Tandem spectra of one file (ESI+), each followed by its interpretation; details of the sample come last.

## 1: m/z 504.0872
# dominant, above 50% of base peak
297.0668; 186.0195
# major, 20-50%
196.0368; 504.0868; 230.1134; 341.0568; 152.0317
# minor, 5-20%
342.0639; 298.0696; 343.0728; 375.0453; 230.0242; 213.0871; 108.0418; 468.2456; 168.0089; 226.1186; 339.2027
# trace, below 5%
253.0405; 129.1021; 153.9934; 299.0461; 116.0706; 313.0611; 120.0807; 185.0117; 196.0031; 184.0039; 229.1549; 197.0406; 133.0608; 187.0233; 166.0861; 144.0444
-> Not annotated. Elutes at 3.4 min.

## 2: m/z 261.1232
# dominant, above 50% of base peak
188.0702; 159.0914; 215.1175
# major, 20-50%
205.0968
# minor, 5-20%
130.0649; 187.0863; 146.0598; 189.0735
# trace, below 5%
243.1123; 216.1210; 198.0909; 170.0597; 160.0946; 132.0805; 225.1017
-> Peaks explained: 215.1175 C13H15N2O+, 205.0968 C11H13N2O2+, 188.0702 C11H10NO2+, 187.0863 C11H11N2O+, 159.0914 C10H11N2+, 130.0649 C9H8N+. Ion formula C14H17N2O3+; adduct and structure open. Class: Carboxylic acids and derivatives. Possibly formed in the source. Estimated probability 1.00. Elutes at 3.4 min.

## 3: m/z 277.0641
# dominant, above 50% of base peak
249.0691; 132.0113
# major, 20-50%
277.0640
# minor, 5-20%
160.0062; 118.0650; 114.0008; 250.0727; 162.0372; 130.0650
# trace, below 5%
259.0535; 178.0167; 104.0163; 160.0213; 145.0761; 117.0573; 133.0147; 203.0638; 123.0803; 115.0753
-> Ion C13H13N2O3S+, likely [M+H]+ of C13H12N2O3S; structure open. Estimated probability 0.87. Elutes at 3.4 min.
Chance of each structure for C13H12N2O3S [M+H]+: 0.09 O=C(O)C1CSC(c2c[nH]c3ccccc23)C(=O)N1 (in silico) | 0.04 O=C(O)C1CSC(=O)C(c2c[nH]c3ccccc23)N1 (in silico) | 0.87 none of these

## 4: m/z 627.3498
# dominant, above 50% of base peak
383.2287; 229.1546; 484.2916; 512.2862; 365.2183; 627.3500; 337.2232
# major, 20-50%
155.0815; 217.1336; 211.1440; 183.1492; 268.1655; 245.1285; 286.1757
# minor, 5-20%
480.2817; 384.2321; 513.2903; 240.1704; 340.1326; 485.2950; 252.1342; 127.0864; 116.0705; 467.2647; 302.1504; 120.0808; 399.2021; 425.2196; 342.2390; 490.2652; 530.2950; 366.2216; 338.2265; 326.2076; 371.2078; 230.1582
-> Main product ions: 383.2287 C18H31N4O5+, 229.1546 C11H21N2O3+. Ion C32H47N6O7+, likely [M+H]+ of C32H46N6O7; structure open. Class: Polypeptides. Estimated probability 0.91. Elutes at 3.5 min.
Chance of each structure for C32H46N6O7 [M+H]+: 0.12 Isoleucine, L-prolyl-phenylalanyl-prolylglycyl-prolyl-, CCC(C)C(NC(=O)C1CCCN1C(=O)CNC(=O)C1CCCN1C(=O)C(Cc1ccccc1)NC(=O)C1CCCN1)C(=O)O | 0.03 CC(C)CC(NC(=O)C1CCCN1C(=O)CNC(=O)C1CCCN1C(=O)C(N)Cc1ccccc1)C(=O)N1CCCC1C(=O)O (in silico) | 0.85 none of these

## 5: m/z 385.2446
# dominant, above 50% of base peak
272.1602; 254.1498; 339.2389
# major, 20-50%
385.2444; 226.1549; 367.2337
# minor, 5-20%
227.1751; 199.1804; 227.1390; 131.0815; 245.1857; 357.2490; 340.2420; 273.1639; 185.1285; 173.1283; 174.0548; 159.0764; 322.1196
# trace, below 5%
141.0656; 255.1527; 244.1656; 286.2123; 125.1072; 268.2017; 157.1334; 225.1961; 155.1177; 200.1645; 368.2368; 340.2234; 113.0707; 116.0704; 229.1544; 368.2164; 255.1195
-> Fragment formulas: 367.2337 C18H31N4O4+, 339.2389 C17H31N4O3+, 272.1602 C12H22N3O4+, 254.1498 C12H20N3O3+, 227.1751 C12H23N2O2+, 226.1549 C11H20N3O2+. Ion C18H33N4O5+, likely [M+H]+ of C18H32N4O5; structure open. Class: Carboxylic acids and derivatives. Estimated probability 0.93. Elutes at 3.7 min.

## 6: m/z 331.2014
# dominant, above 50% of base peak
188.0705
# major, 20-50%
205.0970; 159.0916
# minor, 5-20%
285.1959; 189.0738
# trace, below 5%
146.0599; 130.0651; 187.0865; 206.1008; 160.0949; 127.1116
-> Assigned ions: 205.0970 C11H13N2O2+, 188.0705 C11H10NO2+. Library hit: Trp-C8:0; C19H26N2O3; [M+H]+; CCCCCCCC(=O)NC(Cc1c[nH]c2ccccc12)C(=O)O. Elutes at 6.2 min.

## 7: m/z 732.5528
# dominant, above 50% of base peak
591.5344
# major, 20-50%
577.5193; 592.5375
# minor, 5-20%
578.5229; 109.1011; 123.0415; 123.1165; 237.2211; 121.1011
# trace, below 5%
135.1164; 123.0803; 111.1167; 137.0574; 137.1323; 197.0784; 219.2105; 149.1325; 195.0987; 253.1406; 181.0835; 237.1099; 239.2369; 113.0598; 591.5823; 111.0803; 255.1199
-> Peaks explained: 591.5344 C38H71O4+, 577.5193 C37H69O4+, 109.1011 C8H13+. [M+H]+ of PE 35:1, C40H78NO8P (rule-based lipid annotation). Sum composition; the individual chains are not resolved. Elutes at 8.4 min.

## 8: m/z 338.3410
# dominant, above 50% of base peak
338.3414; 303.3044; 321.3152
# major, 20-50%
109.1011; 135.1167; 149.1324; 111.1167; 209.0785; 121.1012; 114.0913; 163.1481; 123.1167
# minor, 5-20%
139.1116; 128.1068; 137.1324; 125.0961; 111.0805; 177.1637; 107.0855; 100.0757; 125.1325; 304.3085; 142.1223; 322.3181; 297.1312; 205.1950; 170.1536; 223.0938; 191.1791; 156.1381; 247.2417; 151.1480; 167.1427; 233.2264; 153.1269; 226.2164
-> Fragment formulas: 321.3152 C22H41O+, 303.3044 C22H39+, 109.1011 C8H13+. Tentative: FA 22:1 amide (C22H43NO, [M+H]+). Double-bond position and branching are not determined. Belongs to fatty acid amide. Elutes at 8.5 min.

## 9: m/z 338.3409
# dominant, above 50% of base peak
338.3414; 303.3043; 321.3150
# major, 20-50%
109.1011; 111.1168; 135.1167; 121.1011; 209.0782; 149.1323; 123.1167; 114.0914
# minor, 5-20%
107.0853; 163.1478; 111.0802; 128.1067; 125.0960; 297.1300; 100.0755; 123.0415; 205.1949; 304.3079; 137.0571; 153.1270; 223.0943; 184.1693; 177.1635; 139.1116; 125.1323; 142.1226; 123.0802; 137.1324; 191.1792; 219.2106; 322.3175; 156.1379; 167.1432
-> Main product ions: 321.3150 C22H41O+, 303.3043 C22H39+, 135.1167 C10H15+, 121.1011 C9H13+, 111.1168 C8H15+, 109.1011 C8H13+. C22H43NO, [M+H]+: FA 22:1 amide or an isomer (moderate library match). The chain is known only by its carbons and double bonds. (fatty acid amide). Elutes at 8.6 min.

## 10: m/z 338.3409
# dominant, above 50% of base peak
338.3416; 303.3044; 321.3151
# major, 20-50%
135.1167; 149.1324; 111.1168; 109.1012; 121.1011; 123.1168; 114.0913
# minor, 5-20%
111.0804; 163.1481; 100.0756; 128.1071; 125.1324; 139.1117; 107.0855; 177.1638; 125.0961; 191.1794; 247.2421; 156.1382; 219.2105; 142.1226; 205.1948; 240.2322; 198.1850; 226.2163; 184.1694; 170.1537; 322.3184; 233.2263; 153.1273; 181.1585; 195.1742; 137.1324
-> Losses: H3N (ammonia) to 321.3151. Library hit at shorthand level: FA 22:1 amide | C22H43NO | [M+H]+. The chain is known only by its carbons and double bonds. Compound class: fatty acid amide. Elutes at 8.8 min.

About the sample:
Organism or sample type: Streptomyces sp.
Instrument: Q Exactive
This injection: extract: methanol; material: culture extract; method: C18 reversed phase, positive mode DDA, Q Exactive; medium: ISP-2 agar; time: 14 days
Project: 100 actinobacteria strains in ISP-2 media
